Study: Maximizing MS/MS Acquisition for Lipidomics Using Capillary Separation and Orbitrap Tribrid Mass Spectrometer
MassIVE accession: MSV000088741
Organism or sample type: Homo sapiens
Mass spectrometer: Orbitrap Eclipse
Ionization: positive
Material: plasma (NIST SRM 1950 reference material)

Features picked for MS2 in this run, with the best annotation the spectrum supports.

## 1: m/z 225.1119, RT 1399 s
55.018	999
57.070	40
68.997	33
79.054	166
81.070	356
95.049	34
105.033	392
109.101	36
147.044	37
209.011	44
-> The ion is C12H17O4+.
Annotated peaks: 105.033 = C7H5O+; 81.070 = C6H9+; 79.054 = C6H7+; 55.018 = C3H3O+

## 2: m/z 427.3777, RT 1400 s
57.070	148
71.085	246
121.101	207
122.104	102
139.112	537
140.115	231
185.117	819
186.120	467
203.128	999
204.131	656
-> C26H51O4+; most likely C26H50O4 as [M+H]+. No structure assigned.
Annotated peaks: 203.128 = C10H19O4+; 185.117 = C10H17O3+; 139.112 = C9H15O+; 121.101 = C9H13+; 71.085 = C5H11+; 57.070 = C4H9+
Chance of each structure for C26H50O4 [M+H]+: bis (2ethylhexyl) sebacate, CCCCC(CC)COC(=O)CCCCCCCCC(=O)OCC(CC)CCCC: 0.10; Dioctyl sebacate, CCCCCCCCOC(=O)CCCCCCCCC(=O)OCCCCCCCC: 0.10; bis(6-methylheptyl) decanedioate, CC(C)CCCCCOC(=O)CCCCCCCCC(=O)OCCCCCC(C)C: 0.03; something else: 0.77

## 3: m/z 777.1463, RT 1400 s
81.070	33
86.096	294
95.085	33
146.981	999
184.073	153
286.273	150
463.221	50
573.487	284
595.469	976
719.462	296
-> No confident match or formula.
